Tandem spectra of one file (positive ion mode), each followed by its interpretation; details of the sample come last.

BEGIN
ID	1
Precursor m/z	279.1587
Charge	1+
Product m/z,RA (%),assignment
57.0704,32.03,C4H9+
69.0338,4.95,C4H5O+
81.0700,3.25,
83.0856,4.37,C6H11+
93.0700,2.46,
95.0855,3.92,
111.0804,2.69,
149.0235,5.01,C8H5O3+
163.0753,4.39,C10H11O2+
177.0913,3.37,
187.1480,6.14,C14H19+
191.1068,27.76,C12H15O2+
193.0862,6.01,C11H13O3+
205.0860,21.33,C12H13O3+
205.1590,2.84,
219.1376,2.82,
221.1175,14.50,C13H17O3+
223.0968,21.41,C12H15O4+
224.1284,2.99,
233.1536,100.00,C15H21O2+
234.1577,7.07,
237.1481,6.90,C14H21O3+
246.1124,6.42,
247.1156,2.85,
250.1785,2.77,
261.1484,76.66,C16H21O3+
262.1518,6.29,
279.1584,33.28,C16H23O4+ precursor
END
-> C16H23O4+; most likely C16H22O4 as [M+H]+. No structure assigned. Retention 3.2 min.

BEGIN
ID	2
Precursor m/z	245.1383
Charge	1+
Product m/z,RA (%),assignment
55.0547,4.19,C4H7+
57.0703,9.27,C4H9+
69.0702,4.07,C5H9+
71.0859,2.15,
81.0701,10.00,C6H9+
83.0493,88.92,C5H7O+
83.0857,8.13,C6H11+
84.0527,2.59,
93.0700,5.38,C7H9+
95.0856,7.41,C7H11+
97.0649,3.13,
97.1013,5.91,C7H13+
107.0855,8.07,C8H11+
109.1013,2.59,
111.0440,8.81,C6H7O2+
111.0803,2.89,
121.1010,4.62,C9H13+
125.0963,3.03,
129.0546,28.52,C6H9O3+
131.0856,2.33,
143.0703,38.23,C7H11O3+
163.1481,17.83,
173.1325,7.50,
181.1587,7.73,
185.1173,100.00,C10H17O3+
186.1205,5.77,
191.1432,2.24,
209.1528,2.97,
END
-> C12H21O5+; most likely C12H20O5 as [M+H]+. No structure assigned. Retention 3.4 min.

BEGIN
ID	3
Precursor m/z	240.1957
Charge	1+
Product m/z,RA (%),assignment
55.0547,21.03,C4H7+
57.0704,88.72,C4H9+
67.0546,38.38,C5H7+
69.0702,50.39,C5H9+
71.0859,16.55,C5H11+
81.0701,67.87,C6H9+
83.0857,48.63,C6H11+
85.0649,20.48,C5H9O+
89.0598,26.73,
93.0701,33.96,C7H9+
95.0856,100.00,C7H11+
97.0648,17.10,C6H9O+
97.1013,29.86,C7H13+
99.0804,30.30,C6H11O+
107.0857,33.06,C8H11+
109.1013,82.71,C8H13+
111.0805,21.55,C7H11O+
121.1012,59.77,C9H13+
123.1168,35.18,C9H15+
125.0962,18.03,C8H13O+
135.1170,36.43,C10H15+
137.0961,21.63,C9H13O+
149.1328,17.83,C11H17+
163.1482,22.46,C12H19+
177.1633,22.71,C13H21+
194.1906,44.97,C13H24N+
223.1701,21.44,C14H23O2+
240.1955,83.11,C14H26NO2+ precursor
END
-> Composition C14H26NO2+; not identified further. Retention 3.3 min.

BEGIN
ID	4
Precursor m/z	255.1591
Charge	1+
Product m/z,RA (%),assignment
57.0704,12.84,C4H9+
69.0702,2.22,
83.0857,4.33,C6H11+
107.0856,2.29,
109.1013,3.76,
111.0805,3.48,
123.0442,3.40,
135.0805,2.83,
137.0962,28.17,C9H13O+
143.0340,5.60,C6H7O4+
153.0910,6.15,C9H13O2+
157.0861,3.55,
163.0754,3.52,
181.0861,25.98,C10H13O3+
195.1017,14.22,C11H15O3+
199.0966,9.15,C10H15O4+
219.1383,33.89,C14H19O2+
220.1415,2.29,
237.1487,100.00,C14H21O3+
238.1520,7.16,
255.1591,22.72,C14H23O4+ precursor
END
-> Composition C14H23O4+; not identified further. Retention 3.1 min.

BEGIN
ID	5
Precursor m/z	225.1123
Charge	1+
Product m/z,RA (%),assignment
57.0704,20.84,C4H9+
69.0702,3.95,C5H9+
81.0700,7.36,C6H9+
85.0649,4.03,C5H9O+
93.0700,4.79,C7H9+
95.0856,9.66,C7H11+
105.0700,8.53,C8H9+
107.0857,6.08,C8H11+
109.1014,7.09,C8H13+
119.0855,5.11,C9H11+
123.0805,4.48,C8H11O+
123.1169,16.47,C9H15+
133.0647,5.10,C9H9O+
133.1015,4.68,C10H13+
137.0962,17.18,C9H13O+
151.0753,4.48,C9H11O2+
151.1118,4.24,C10H15O+
161.0597,3.81,C10H9O2+
165.0911,39.60,C10H13O2+
168.0415,6.16,C8H8O4+•
169.0497,4.56,C8H9O4+
176.0833,12.93,C11H12O2+•
179.1068,17.83,C11H15O2+
193.0857,13.99,C11H13O3+
197.1175,7.02,C11H17O3+
207.1016,12.49,C12H15O3+
210.0893,4.28,C11H14O4+•
225.1124,100.00,C12H17O4+ precursor
END
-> Composition C12H17O4+; not identified further. Retention 3.3 min.

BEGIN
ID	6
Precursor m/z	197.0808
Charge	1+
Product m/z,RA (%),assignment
57.0703,3.06,C4H9+
59.0496,2.91,C3H7O+
67.0546,3.04,C5H7+
68.9974,2.22,C3HO2+
79.0544,5.46,C6H7+
81.0700,5.85,C6H9+
83.0856,1.54,
91.0542,3.31,C7H7+
95.0856,19.62,C7H11+
105.0699,22.14,C8H9+
107.0855,21.79,C8H11+
109.0648,18.04,C7H9O+
109.1011,1.37,
111.0441,5.99,C6H7O2+
111.0806,2.43,C7H11O+
123.0805,8.81,C8H11O+
133.0648,40.50,C9H9O+
134.0681,2.00,
135.0805,4.93,C9H11O+
137.0598,6.91,C8H9O2+
151.0755,27.56,C9H11O2+
152.0788,1.42,
153.0910,2.06,C9H13O2+
161.0599,3.04,C10H9O2+
163.0390,2.40,C9H7O3+
179.0703,41.55,C10H11O3+
180.0735,2.38,
197.0809,100.00,C10H13O4+ precursor
END
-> Composition C10H13O4+; not identified further. Retention 3.2 min.

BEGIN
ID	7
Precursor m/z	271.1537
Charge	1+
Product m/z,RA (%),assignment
57.0704,32.18,C4H9+
83.0857,14.40,C6H11+
85.0649,6.97,C5H9O+
87.0077,2.23,
113.0597,5.62,C6H9O2+
125.0598,8.43,C7H9O2+
131.0704,5.17,C6H11O3+
155.0704,42.85,C8H11O3+
167.1066,2.01,
179.0701,3.32,
197.0809,7.01,C10H13O4+
211.1331,100.00,C12H19O3+
212.1364,6.19,
215.0914,3.84,
253.1434,5.15,C14H21O4+
271.1537,42.85,C14H23O5+ precursor
END
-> Ion formula probably C14H23O5+. Retention 3.0 min.

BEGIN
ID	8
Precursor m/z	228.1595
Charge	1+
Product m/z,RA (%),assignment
57.0704,31.54,C4H9+
67.0546,4.13,C5H7+
69.0702,3.79,C5H9+
81.0701,5.49,C6H9+
83.0857,2.84,C6H11+
84.0811,2.70,C5H10N+
85.0649,4.68,C5H9O+
85.0887,2.47,
86.0966,19.48,C5H12N+
93.0701,3.34,C7H9+
95.0856,10.33,C7H11+
97.0649,3.00,C6H9O+
99.0806,3.21,C6H11O+
107.0856,2.20,C8H11+
109.1013,7.67,C8H13+
112.0757,3.34,C6H10NO+
121.1015,2.78,C9H13+
126.0914,4.74,C7H12NO+
135.1171,3.25,C10H15+
141.0911,25.07,C8H13O2+
144.1022,4.69,C7H14NO2+
154.0864,31.98,C8H12NO2+
163.9404,2.20,
172.0970,27.47,C8H14NO3+
175.1487,2.35,
182.1542,13.64,C11H20NO+
200.1647,7.34,C11H22NO2+
228.1597,100.00,C12H22NO3+ precursor
END
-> Composition C12H22NO3+; not identified further. Retention 3.1 min.

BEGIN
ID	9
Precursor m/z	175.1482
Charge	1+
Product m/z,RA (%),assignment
55.0548,7.27,C4H7+
56.9654,4.11,
57.0704,16.06,C4H9+
67.0547,5.25,C5H7+
69.0703,4.24,C5H9+
74.9311,3.18,
79.0544,4.59,C6H7+
81.0701,15.76,C6H9+
83.0858,2.78,C6H11+
87.0441,5.61,
91.0543,12.61,C7H7+
92.9003,3.60,
93.0701,19.12,C7H9+
95.0856,12.05,C7H11+
105.0700,15.62,C8H9+
107.0857,7.59,C8H11+
109.1012,1.97,C8H13+
111.0805,3.70,
119.0856,31.93,C9H11+
125.0026,4.28,
133.1013,36.84,C10H13+
133.9275,5.55,
137.0816,6.56,
146.0871,4.07,
147.1170,19.97,C11H15+
151.9377,16.17,
152.0871,4.47,
175.1483,100.00,C13H19+ precursor
END
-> Composition C13H19+; not identified further. May be an in-source fragment. Retention 3.3 min.

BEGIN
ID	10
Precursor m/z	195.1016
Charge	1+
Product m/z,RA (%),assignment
58.0656,12.36,
89.0598,16.63,
91.0542,8.28,C7H7+
93.0700,4.87,C7H9+
107.0856,14.51,C8H11+
109.0651,8.49,C7H9O+
113.9638,8.20,
117.0700,8.10,C9H9+
119.0856,14.79,C9H11+
121.0648,9.37,C8H9O+
121.1013,5.32,C9H13+
135.0442,34.11,C8H7O2+
135.0805,83.64,C9H11O+
136.0474,6.27,
137.0599,8.78,C8H9O2+
139.0391,5.83,C7H7O3+
149.0963,100.00,C10H13O+
150.0994,4.97,
153.0546,6.40,C8H9O3+
153.0912,10.46,C9H13O2+
155.0705,5.99,C8H11O3+
159.0806,8.42,C11H11O+
162.0677,6.05,
163.0755,16.74,C10H11O2+
167.1068,23.77,C10H15O2+
177.0912,98.63,C11H13O2+
178.0945,6.27,
195.1017,86.87,C11H15O3+ precursor
END
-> Composition C11H15O3+; not identified further. Retention 3.2 min.

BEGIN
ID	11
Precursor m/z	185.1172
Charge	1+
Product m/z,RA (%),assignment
57.0703,11.72,C4H9+
83.0493,100.00,C5H7O+
84.0526,2.77,
84.9598,7.93,
111.0441,26.73,C6H7O2+
129.0546,19.78,C6H9O3+
185.1173,4.63,C10H17O3+ precursor
END
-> Composition C10H17O3+; not identified further. Retention 3.4 min.

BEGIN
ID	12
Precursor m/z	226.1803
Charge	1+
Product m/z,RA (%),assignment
55.0547,11.74,C4H7+
57.0704,11.82,C4H9+
67.0546,12.18,C5H7+
69.0702,14.01,C5H9+
71.0858,6.92,C5H11+
79.0544,6.73,C6H7+
81.0700,33.91,C6H9+
83.0857,33.74,C6H11+
93.0699,13.27,C7H9+
95.0856,28.52,C7H11+
97.0648,8.11,C6H9O+
97.1012,20.29,C7H13+
100.0757,6.97,C5H10NO+
107.0856,21.81,C8H11+
109.1012,6.16,C8H13+
111.0805,9.20,C7H11O+
114.0914,6.89,C6H12NO+
121.1012,20.78,C9H13+
124.1122,8.91,C8H14N+
135.1169,6.05,C10H15+
138.1275,6.44,C9H16N+
163.1482,40.77,C12H19+
173.1326,9.97,
180.1748,77.78,C12H22N+
181.1588,13.59,C12H21O+
198.1853,11.95,
208.1696,9.11,
226.1804,100.00,C13H24NO2+ precursor
END
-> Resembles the [M+H-H2O]+ spectrum of FA 13:1;O2 (m/z 227.1642); the precursor differs by +HN -O. That gives C13H24NO2+. Suggests O replaced by NH (such as acid to amide). The link is tentative. Retention 3.0 min.

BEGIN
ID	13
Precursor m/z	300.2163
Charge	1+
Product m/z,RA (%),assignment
57.0704,100.00,C4H9+
58.0657,6.97,
62.9823,10.47,
69.0704,6.45,C5H9+
74.0969,7.28,
81.0700,11.11,C6H9+
83.0493,7.77,C5H7O+
89.0599,5.64,
95.0855,8.43,C7H11+
97.0649,7.46,C6H9O+
107.0856,5.79,C8H11+
109.1013,42.07,C8H13+
111.0442,9.38,C6H7O2+
113.0597,5.87,C6H9O2+
121.1013,5.56,C9H13+
123.1169,5.56,C9H15+
137.0963,33.74,C9H13O+
153.0913,7.80,C9H13O2+
167.1068,6.65,C10H15O2+
169.1225,11.29,C10H17O2+
189.0314,6.07,
195.1383,10.89,C12H19O2+
211.0647,6.89,
239.1638,22.60,C14H23O3+
255.0542,18.54,
255.1342,12.59,
273.0641,23.08,
300.2177,5.76,C16H30NO4+ precursor
END
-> C16H30NO4+; most likely C16H26O4 as [M+NH4]+. No structure assigned. Retention 3.4 min.

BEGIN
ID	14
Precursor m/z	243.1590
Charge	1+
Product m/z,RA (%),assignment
67.0545,10.22,C5H7+
69.0702,7.90,C5H9+
79.0544,5.96,C6H7+
81.0701,24.58,C6H9+
83.0857,11.93,C6H11+
91.0541,6.07,C7H7+
93.0700,10.82,C7H9+
95.0856,35.42,C7H11+
97.0649,8.31,C6H9O+
97.1012,6.99,C7H13+
105.0699,12.27,C8H9+
107.0856,10.46,C8H11+
119.0857,16.92,C9H11+
121.1012,10.30,C9H13+
123.0805,15.45,C8H11O+
133.1012,15.03,C10H13+
135.1167,10.39,C10H15+
137.1325,14.16,C10H17+
147.1168,9.59,C11H15+
161.1326,77.29,C12H17+
171.1168,16.75,C13H15+
179.1431,48.22,C12H19O+
180.1747,9.59,
189.1274,29.10,C13H17O+
207.1383,12.09,C13H19O2+
208.1699,6.24,
225.1482,8.67,C13H21O3+
243.1591,100.00,C13H23O4+ precursor
END
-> Composition C13H23O4+; not identified further. Likely class: Fatty Acyls. Retention 3.2 min.

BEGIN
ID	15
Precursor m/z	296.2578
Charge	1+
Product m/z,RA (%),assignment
57.0704,100.00,C4H9+
67.0545,37.65,C5H7+
69.0702,24.96,C5H9+
71.0858,42.68,C5H11+
81.0701,68.31,C6H9+
83.0856,14.89,C6H11+
93.0700,23.83,C7H9+
95.0856,59.91,C7H11+
97.1014,14.50,C7H13+
99.0805,46.61,C6H11O+
105.0698,13.00,C8H9+
107.0857,25.27,C8H11+
109.1013,34.84,C8H13+
121.1012,20.85,C9H13+
133.1012,12.40,C10H13+
135.1169,19.86,C10H15+
147.1169,37.38,C11H15+
153.1273,13.13,C10H17O+
163.1478,24.16,C12H19+
170.1173,16.60,C9H16NO2+
195.1016,19.23,
198.1853,14.49,C12H24NO+
232.9283,13.57,
240.1229,61.87,
243.2102,15.73,C18H27+
261.2209,21.15,C18H29O+
279.2320,51.76,C18H31O2+
296.2562,17.91,C18H34NO2+ precursor
END
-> Composition C18H34NO2+; not identified further. Retention 3.2 min.

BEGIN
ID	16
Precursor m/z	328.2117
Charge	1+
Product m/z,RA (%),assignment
57.0704,88.18,C4H9+
59.0608,11.41,
81.0701,6.03,C6H9+
83.0858,9.55,C6H11+
89.0598,5.80,
95.0855,7.82,C7H11+
101.0710,52.54,
107.0855,5.71,C8H11+
109.1011,9.48,C8H13+
119.0858,4.98,C9H11+
123.0803,8.14,C8H11O+
135.1169,8.81,C10H15+
137.0963,9.48,C9H13O+
163.1119,31.76,C11H15O+
167.1432,100.00,C11H19O+
168.1472,6.55,
181.1224,6.56,C11H17O2+
183.1022,5.85,C10H15O3+
191.1066,15.98,
207.1022,5.29,
209.1174,86.47,C12H17O3+
210.1202,7.24,
247.1693,8.77,C16H23O2+
271.1349,7.98,
275.1641,26.71,C17H23O3+
293.1745,28.69,C17H25O4+
293.2092,5.55,
311.1836,27.15,
END
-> C17H30NO5+; most likely C17H26O5 as [M+NH4]+. No structure assigned. Retention 3.3 min.

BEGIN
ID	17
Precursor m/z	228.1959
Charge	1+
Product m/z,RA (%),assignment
55.0547,9.94,C4H7+
57.0703,9.33,C4H9+
67.0546,17.31,C5H7+
69.0702,24.29,C5H9+
71.0494,10.21,C4H7O+
81.0700,49.66,C6H9+
83.0856,64.16,C6H11+
85.0648,5.41,C5H9O+
93.0699,13.04,C7H9+
95.0855,100.00,C7H11+
97.0648,6.63,C6H9O+
97.1012,16.64,C7H13+
99.0805,6.46,C6H11O+
101.0961,9.19,C6H13O+
107.0855,5.95,C8H11+
109.1012,78.66,C8H13+
111.0805,12.14,C7H11O+
119.0857,8.14,C9H11+
123.1168,15.93,C9H15+
133.1012,9.80,C10H13+
135.1169,21.23,C10H15+
147.1168,8.93,C11H15+
165.1639,35.94,C12H21+
175.1482,38.11,C13H19+
183.1743,10.17,C12H23O+
193.1589,5.95,C13H21O+
211.1693,7.67,C13H23O2+
228.1958,21.06,C13H26NO2+ precursor
END
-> Composition C13H26NO2+; not identified further. Likely class: Fatty Acyls. Retention 3.1 min.

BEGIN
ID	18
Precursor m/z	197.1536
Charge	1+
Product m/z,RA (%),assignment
55.0547,4.95,C4H7+
57.0704,100.00,C4H9+
58.0737,2.15,
59.0495,2.92,
67.0546,2.85,
69.0702,2.85,
74.9312,5.57,
81.0701,5.76,C6H9+
83.0857,48.90,C6H11+
85.0648,2.61,
95.0856,42.77,C7H11+
109.1012,15.01,C8H13+
111.0802,2.33,
111.1169,2.33,
113.0962,5.75,C7H13O+
115.9574,2.27,
123.1167,2.28,
133.9680,4.13,
151.1482,73.54,C11H19+
152.1516,4.88,
169.1588,24.11,C11H21O+
197.1536,16.89,C12H21O2+ precursor
END
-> Composition C12H21O2+; not identified further. Retention 3.4 min.

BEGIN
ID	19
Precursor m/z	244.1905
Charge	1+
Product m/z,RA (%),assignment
55.0547,26.15,C4H7+
57.0703,55.81,C4H9+
67.0546,19.82,C5H7+
69.0702,89.75,C5H9+
71.0858,22.75,C5H11+
81.0700,42.53,C6H9+
83.0857,73.24,C6H11+
93.0699,29.71,C7H9+
95.0855,56.79,C7H11+
97.0647,26.42,C6H9O+
97.1012,44.97,C7H13+
107.0856,34.96,C8H11+
109.1012,40.82,C8H13+
111.0804,25.02,C7H11O+
111.1169,19.69,C8H15+
121.1012,49.19,C9H13+
123.1167,14.42,C9H15+
125.0962,23.86,C8H13O+
135.1169,63.53,C10H15+
139.1119,25.71,C9H15O+
149.1326,55.76,C11H17+
153.1272,14.89,C10H17O+
166.1591,18.41,C11H20N+
167.1433,19.09,C11H19O+
191.1794,84.57,
209.1899,58.30,
212.1646,100.00,C12H22NO2+
226.2165,33.37,
END
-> C13H26NO3+; most likely C13H25NO3 as [M+H]+. No structure assigned. Retention 3.3 min.

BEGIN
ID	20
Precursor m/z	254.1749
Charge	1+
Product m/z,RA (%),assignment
57.0703,32.96,C4H9+
81.0699,3.17,
83.0856,4.14,C6H11+
95.0854,3.78,
107.0852,3.61,
109.0645,2.84,
111.0800,3.51,
125.0234,14.31,C6H5O3+
125.0962,3.70,
137.0961,10.74,C9H13O+
143.0334,2.91,
153.0910,12.50,C9H13O2+
167.1430,19.15,C11H19O+
181.0860,100.00,C10H13O3+
182.0896,4.58,
195.1015,5.40,C11H15O3+
198.1125,93.75,C10H16NO3+
199.0956,5.37,
199.1150,3.22,
209.1535,14.25,C13H21O2+
219.1381,12.43,C14H19O2+
235.0970,6.48,
235.1329,25.02,
236.1011,3.72,
236.1367,8.52,
237.1486,64.55,C14H21O3+
237.1856,2.84,
254.1740,34.08,C14H24NO3+ precursor
END
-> Composition C14H24NO3+; not identified further. Retention 3.1 min.

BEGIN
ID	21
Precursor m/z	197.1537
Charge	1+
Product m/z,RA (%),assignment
55.0547,13.60,C4H7+
56.9653,27.00,
57.0704,100.00,C4H9+
67.0546,16.27,C5H7+
69.0702,11.98,C5H9+
74.9311,39.04,
81.0701,42.33,C6H9+
83.0856,14.74,C6H11+
85.0650,11.67,C5H9O+
93.0698,14.02,C7H9+
95.0856,60.87,C7H11+
107.0854,15.90,C8H11+
109.1012,26.43,C8H13+
111.0805,11.88,C7H11O+
115.9575,11.64,
119.0856,25.48,C9H11+
123.0805,14.37,C8H11O+
123.1168,45.01,C9H15+
133.1012,22.99,C10H13+
133.9678,25.25,
135.1169,80.06,C10H15+
137.0961,14.97,C9H13O+
151.9787,18.41,
161.1327,18.59,C12H17+
165.0676,23.53,
174.0725,16.85,
179.1068,82.97,
179.1431,12.00,C12H19O+
END
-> Composition C12H21O2+; not identified further. Retention 3.1 min.

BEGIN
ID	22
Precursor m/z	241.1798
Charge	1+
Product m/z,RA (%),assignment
57.0704,26.95,C4H9+
67.0546,2.09,
69.0702,2.55,
81.0701,10.20,C6H9+
83.0857,2.50,
93.0700,3.00,
95.0856,7.45,C7H11+
97.0649,6.48,C6H9O+
109.1012,5.16,C8H13+
111.0442,4.02,C6H7O2+
121.1012,33.50,C9H13+
123.0806,3.27,
123.1169,26.07,C9H15+
139.1118,31.57,C9H15O+
141.0910,4.25,C8H13O2+
149.0961,2.75,
151.1484,2.19,
167.1068,100.00,C10H15O2+
168.1102,6.29,
181.1222,3.41,
197.1537,7.02,C12H21O2+
223.1694,2.86,
END
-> Composition C14H25O3+; not identified further. Retention 3.4 min.

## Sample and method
Source given for the study: environmental samples
MS platform: Q Exactive
Preparation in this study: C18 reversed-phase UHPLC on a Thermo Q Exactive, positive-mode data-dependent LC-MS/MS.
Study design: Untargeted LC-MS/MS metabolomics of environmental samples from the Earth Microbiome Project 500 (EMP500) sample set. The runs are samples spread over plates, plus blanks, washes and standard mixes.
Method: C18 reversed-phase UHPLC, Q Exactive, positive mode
Title: EMP 500 Metabolomics
Repository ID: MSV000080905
